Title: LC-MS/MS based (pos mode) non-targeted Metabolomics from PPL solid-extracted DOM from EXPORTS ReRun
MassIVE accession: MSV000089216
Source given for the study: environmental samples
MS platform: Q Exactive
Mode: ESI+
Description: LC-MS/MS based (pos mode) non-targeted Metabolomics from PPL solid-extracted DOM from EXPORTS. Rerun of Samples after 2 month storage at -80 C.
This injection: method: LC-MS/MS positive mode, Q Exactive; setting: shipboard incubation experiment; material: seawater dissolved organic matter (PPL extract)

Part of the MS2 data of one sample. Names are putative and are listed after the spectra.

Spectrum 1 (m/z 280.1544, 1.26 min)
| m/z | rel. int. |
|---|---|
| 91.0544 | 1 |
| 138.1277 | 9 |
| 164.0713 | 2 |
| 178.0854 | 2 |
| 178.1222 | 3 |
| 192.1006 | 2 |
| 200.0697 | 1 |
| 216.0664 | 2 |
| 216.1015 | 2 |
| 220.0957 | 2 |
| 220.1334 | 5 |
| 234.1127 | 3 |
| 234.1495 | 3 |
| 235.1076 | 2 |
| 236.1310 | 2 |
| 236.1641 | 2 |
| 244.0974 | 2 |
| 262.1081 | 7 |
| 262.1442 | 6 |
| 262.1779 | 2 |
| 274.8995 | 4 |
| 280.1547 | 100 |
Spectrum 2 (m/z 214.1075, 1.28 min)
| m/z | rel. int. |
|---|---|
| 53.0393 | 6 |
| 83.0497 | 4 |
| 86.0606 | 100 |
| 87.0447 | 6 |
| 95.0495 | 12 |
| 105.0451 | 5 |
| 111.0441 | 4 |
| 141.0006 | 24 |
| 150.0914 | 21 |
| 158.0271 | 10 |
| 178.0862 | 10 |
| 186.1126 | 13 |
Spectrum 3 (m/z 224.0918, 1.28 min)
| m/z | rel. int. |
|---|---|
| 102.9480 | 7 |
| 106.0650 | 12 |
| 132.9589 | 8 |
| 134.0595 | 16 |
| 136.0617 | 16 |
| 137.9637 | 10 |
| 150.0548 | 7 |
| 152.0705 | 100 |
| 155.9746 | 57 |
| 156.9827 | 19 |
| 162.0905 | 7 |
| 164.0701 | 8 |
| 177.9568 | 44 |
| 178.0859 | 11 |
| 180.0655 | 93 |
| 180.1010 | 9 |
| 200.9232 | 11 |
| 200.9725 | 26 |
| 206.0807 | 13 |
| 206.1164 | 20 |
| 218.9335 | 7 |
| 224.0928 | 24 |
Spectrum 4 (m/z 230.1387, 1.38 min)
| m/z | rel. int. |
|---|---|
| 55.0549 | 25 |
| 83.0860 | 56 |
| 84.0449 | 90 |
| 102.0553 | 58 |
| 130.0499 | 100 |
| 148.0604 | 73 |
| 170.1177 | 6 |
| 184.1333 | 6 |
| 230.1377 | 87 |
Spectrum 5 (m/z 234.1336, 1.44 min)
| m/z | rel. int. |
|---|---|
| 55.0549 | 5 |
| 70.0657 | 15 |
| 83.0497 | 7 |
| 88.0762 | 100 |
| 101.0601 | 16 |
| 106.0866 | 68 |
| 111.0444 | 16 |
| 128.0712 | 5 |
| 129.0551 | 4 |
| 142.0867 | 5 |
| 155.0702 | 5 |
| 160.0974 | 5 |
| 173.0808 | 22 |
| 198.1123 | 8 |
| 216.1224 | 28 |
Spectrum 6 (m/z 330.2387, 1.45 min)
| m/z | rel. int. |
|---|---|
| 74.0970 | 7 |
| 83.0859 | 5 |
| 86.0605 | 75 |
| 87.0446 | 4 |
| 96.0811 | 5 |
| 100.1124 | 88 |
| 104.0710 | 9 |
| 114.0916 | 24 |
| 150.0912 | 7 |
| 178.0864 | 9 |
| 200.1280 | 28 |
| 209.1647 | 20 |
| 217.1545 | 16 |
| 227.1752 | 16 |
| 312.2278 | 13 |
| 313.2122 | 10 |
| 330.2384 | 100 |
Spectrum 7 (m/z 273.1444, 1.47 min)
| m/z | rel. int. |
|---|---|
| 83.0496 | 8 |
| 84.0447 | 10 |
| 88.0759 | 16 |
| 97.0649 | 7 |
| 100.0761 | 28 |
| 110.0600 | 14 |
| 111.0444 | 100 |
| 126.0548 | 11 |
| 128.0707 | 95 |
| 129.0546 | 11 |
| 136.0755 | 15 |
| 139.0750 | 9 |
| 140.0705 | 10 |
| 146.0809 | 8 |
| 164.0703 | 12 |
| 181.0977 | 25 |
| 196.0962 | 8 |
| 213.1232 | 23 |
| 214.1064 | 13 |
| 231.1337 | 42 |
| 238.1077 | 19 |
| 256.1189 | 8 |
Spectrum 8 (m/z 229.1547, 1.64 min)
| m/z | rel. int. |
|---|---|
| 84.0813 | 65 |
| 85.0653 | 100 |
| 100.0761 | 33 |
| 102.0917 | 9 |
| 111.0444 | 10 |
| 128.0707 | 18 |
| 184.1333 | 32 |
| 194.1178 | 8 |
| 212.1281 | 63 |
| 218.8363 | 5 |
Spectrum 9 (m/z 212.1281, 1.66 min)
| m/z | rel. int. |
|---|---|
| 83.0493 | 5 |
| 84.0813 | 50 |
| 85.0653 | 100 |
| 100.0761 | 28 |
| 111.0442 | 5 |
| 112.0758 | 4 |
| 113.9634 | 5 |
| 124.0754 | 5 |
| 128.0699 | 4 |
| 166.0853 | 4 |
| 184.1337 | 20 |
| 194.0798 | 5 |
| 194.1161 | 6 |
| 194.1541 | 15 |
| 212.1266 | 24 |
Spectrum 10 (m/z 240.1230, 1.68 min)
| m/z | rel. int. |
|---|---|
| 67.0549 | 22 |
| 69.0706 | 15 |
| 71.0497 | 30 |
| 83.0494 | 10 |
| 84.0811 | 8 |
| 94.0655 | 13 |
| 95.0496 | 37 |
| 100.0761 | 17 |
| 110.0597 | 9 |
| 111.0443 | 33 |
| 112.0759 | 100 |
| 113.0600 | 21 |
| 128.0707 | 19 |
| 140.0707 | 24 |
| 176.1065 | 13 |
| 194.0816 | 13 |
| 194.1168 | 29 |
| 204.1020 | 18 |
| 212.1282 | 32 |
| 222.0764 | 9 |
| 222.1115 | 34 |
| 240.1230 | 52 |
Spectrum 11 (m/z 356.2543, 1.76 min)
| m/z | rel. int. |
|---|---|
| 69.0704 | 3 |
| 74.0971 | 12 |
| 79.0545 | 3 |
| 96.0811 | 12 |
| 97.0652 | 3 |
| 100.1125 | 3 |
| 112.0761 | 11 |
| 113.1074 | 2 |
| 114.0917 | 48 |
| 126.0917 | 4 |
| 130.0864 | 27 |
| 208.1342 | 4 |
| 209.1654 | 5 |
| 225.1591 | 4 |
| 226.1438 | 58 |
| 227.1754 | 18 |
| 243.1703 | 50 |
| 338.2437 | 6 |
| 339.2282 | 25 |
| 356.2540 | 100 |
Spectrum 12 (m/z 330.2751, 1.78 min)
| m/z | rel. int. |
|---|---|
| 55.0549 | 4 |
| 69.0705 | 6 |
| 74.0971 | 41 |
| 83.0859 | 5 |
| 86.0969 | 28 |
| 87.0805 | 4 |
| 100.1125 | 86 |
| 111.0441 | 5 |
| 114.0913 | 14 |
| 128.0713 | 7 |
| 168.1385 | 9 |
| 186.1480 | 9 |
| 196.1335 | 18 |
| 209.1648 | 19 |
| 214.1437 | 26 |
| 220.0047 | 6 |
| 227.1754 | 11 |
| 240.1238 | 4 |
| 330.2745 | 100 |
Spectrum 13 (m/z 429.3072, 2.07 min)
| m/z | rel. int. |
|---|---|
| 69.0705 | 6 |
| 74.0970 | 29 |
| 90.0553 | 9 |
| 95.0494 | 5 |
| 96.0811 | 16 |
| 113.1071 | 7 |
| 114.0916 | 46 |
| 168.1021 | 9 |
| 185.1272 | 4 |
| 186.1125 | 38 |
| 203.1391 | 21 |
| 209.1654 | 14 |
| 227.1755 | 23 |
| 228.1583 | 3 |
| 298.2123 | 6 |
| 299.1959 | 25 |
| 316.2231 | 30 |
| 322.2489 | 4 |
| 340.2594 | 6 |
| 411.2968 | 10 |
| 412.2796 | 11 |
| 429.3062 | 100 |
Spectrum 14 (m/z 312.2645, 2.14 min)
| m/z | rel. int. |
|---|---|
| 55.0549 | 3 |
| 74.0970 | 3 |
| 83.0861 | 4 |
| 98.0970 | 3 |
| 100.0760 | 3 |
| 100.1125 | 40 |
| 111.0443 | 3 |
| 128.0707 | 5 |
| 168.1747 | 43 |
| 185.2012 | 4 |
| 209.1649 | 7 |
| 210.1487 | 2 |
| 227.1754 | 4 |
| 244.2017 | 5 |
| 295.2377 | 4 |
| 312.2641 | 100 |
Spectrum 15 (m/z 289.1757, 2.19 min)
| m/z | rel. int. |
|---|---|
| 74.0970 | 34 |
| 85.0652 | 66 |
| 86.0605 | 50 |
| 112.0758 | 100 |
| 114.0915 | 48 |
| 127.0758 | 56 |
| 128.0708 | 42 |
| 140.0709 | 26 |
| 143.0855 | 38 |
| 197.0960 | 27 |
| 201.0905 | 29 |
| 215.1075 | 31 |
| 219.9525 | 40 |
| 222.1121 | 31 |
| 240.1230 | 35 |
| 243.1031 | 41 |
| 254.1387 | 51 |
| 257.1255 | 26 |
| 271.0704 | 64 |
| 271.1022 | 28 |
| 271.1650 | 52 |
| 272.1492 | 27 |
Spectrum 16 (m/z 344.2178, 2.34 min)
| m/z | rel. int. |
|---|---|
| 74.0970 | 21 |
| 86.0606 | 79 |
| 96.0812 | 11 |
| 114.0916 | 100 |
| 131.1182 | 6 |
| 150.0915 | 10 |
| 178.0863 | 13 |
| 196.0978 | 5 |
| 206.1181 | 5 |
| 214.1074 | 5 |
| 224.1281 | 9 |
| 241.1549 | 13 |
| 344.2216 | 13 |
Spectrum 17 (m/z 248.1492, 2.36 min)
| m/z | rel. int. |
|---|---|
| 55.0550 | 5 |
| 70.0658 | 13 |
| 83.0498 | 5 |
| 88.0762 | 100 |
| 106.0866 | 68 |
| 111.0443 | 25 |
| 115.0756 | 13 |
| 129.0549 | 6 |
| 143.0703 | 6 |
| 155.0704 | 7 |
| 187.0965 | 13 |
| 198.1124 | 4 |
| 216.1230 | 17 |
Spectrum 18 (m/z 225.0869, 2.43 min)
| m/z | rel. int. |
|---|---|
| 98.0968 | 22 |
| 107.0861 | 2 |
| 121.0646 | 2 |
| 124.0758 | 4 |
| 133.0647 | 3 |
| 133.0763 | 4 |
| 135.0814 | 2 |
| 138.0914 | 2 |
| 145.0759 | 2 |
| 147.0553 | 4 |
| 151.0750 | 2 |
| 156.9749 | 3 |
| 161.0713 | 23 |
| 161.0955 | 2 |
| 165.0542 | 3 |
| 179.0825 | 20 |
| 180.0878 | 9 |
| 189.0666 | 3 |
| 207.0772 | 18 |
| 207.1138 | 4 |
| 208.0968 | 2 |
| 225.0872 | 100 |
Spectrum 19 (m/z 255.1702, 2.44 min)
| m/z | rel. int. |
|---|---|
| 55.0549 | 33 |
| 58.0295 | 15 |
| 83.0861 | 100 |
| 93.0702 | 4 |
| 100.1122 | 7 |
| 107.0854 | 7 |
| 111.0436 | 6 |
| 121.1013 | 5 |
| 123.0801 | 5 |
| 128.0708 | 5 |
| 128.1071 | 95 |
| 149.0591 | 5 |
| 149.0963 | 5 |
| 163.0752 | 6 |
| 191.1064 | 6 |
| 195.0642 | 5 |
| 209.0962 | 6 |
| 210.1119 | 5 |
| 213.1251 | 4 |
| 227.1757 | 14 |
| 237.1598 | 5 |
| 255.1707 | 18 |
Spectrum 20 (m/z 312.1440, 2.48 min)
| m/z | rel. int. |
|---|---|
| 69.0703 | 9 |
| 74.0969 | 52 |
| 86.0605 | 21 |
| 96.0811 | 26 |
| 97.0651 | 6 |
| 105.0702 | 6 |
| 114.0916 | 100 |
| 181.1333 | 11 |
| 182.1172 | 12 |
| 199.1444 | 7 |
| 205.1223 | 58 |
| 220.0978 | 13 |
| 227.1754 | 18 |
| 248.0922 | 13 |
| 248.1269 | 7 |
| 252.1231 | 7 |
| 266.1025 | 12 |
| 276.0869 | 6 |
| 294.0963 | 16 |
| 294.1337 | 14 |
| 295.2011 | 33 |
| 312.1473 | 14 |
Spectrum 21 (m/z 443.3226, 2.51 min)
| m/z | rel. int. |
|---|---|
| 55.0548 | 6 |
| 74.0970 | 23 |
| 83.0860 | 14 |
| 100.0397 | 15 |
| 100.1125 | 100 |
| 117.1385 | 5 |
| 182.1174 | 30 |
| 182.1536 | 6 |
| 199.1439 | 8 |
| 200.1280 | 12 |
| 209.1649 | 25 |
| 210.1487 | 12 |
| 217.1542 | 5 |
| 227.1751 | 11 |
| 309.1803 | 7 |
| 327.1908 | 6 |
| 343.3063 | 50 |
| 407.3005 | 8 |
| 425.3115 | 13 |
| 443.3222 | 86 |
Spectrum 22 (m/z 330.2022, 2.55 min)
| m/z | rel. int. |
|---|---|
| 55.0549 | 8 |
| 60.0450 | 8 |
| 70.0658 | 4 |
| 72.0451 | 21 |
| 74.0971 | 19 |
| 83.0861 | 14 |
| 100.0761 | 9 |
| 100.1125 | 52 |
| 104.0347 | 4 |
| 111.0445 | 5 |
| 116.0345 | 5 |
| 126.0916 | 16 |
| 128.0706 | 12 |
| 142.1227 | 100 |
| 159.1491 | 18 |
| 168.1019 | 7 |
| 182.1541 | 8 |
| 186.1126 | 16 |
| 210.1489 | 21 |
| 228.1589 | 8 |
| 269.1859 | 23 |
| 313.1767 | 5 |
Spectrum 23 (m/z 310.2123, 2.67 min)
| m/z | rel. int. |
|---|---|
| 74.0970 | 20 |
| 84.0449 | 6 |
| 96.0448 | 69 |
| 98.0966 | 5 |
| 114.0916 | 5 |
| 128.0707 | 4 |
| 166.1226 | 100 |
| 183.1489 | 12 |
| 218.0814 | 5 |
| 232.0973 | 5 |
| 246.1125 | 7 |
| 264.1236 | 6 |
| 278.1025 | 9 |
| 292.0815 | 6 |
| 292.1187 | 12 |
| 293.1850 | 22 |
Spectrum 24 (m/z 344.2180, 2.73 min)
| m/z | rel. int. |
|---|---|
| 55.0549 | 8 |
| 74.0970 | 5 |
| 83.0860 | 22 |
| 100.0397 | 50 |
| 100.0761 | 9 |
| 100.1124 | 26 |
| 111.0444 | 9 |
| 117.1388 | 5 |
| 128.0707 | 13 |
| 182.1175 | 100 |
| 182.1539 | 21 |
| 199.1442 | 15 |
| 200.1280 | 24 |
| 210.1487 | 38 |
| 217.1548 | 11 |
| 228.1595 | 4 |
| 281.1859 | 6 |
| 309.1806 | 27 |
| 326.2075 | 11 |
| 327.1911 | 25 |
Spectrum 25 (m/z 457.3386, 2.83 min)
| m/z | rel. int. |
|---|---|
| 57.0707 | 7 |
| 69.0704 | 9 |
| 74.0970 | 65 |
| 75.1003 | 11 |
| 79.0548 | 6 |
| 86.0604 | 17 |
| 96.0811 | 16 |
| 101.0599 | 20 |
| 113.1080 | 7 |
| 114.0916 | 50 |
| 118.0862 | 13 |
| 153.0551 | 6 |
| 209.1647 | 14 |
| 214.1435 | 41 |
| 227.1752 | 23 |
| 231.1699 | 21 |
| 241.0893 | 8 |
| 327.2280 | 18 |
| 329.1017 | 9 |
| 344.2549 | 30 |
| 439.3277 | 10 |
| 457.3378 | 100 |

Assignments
1 (280.1544): The ion is C15H22NO4+.
2 (214.1075): The ion is C10H16NO4+. Likely class: Carboxylic acids and derivatives.
3 (224.0918): The ion is C11H14NO4+. Estimated probability 0.98.
4 (230.1387): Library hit: C(CC(=O)O)C(NC1CCCCC1)C(=O)O; C11H19NO4; [M+H]+.
5 (234.1336): Likely formula C10H19NO5 ([M+H]+, ion C10H20NO5+).
Possible structures for C10H19NO5 [M+H]+ (probability): 0.08 O=C(O)CCCCC(=O)OCCNCCO (in silico); 0.04 6-[bis(2-hydroxyethyl)amino]-6-oxohexanoic acid, O=C(O)CCCCC(=O)N(CCO)CCO (in silico); 0.88 not listed
6 (330.2387): Likely formula C16H31N3O4 ([M+H]+, ion C16H32N3O4+). Likely class: Carboxylic acids and derivatives.
Possible structures for C16H31N3O4 [M+H]+ (probability): 0.16 NCCCCCCNC(=O)CCCCC(=O)NCCCC(=O)O (in silico); 0.84 not listed
7 (273.1444): The ion is C12H21N2O5+.
8 (229.1547): The ion is C11H21N2O3+. Estimated probability 1.00.
9 (212.1281): The ion is C11H18NO3+.
10 (240.1230): The ion is C12H18NO4+.
11 (356.2543): The ion is C18H34N3O4+. Estimated probability 0.99.
12 (330.2751): Likely formula C17H35N3O3 ([M+H]+, ion C17H36N3O3+).
13 (429.3072): Likely formula C21H40N4O5 ([M+H]+, ion C21H41N4O5+). Likely class: Carboxylic acids and derivatives. Estimated probability 0.99.
Possible structures for C21H40N4O5 [M+H]+ (probability): 0.17 NCCCCCC(=O)NCCCCCC(=O)NCCCCCC(=O)NCCC(=O)O (in silico); 0.83 not listed
14 (312.2645): The ion is C17H34N3O2+. Estimated probability 0.97.
15 (289.1757): The ion is C13H25N2O5+.
16 (344.2178): Likely formula C16H29N3O5 ([M+H]+, ion C16H30N3O5+). Likely class: Carboxylic acids and derivatives. Estimated probability 0.96.
17 (248.1492): Likely formula C11H21NO5 ([M+H]+, ion C11H22NO5+). Estimated probability 1.00.
Possible structures for C11H21NO5 [M+H]+ (probability): 0.08 7-[bis(2-hydroxyethyl)amino]-7-oxoheptanoic acid, O=C(O)CCCCCC(=O)N(CCO)CCO; 0.06 O=C(O)CCCCCC(=O)OCCNCCO (in silico); 0.86 not listed
18 (225.0869): The ion is C10H13N2O4+.
Possible structures for C10H12N2O4 [M+H]+ (probability): 0.21 3-[5-(2-carboxyethyl)pyrazin-2-yl]propanoic acid, O=C(O)CCc1cnc(CCC(=O)O)cn1; 0.79 not listed
19 (255.1702): The ion is C13H23N2O3+. Estimated probability 0.99.
20 (312.1440): Likely formula C15H21NO6 ([M+H]+, ion C15H22NO6+).
Possible structures for C15H21NO6 [M+H]+ (probability): 0.06 Domoic acid, CC(=CC=CC(C)C(=O)O)C1CNC(C(=O)O)C1CC(=O)O; 0.05 COc1cc(C(=O)O)cc(OC)c1OC(=O)CCCCCN (in silico); 0.04 O=C(O)CCCCCNC(Cc1ccc(O)c(O)c1)C(=O)O (in silico); 0.85 not listed
21 (443.3226): Likely formula C22H42N4O5 ([M+H]+, ion C22H43N4O5+). Likely class: Fatty Acyls.
Possible structures for C22H42N4O5 [M+H]+ (probability): 0.15 NCCCCCCNC(=O)CCCCC(=O)NCCCCCCNC(=O)CCC(=O)O (in silico); 0.85 not listed
22 (330.2022): The ion is C15H28N3O5+. Estimated probability 1.00.
23 (310.2123): The ion is C16H28N3O3+.
24 (344.2180): Likely formula C16H29N3O5 ([M+H]+, ion C16H30N3O5+).
25 (457.3386): Likely formula C23H44N4O5 ([M+H]+, ion C23H45N4O5+). Likely class: Carboxylic acids and derivatives. Estimated probability 0.97.
Possible structures for C23H44N4O5 [M+H]+ (probability): 0.12 COC(=O)CCCNC(=O)CCCCCNC(=O)CCCCCNC(=O)CCCCCN (in silico); 0.88 not listed
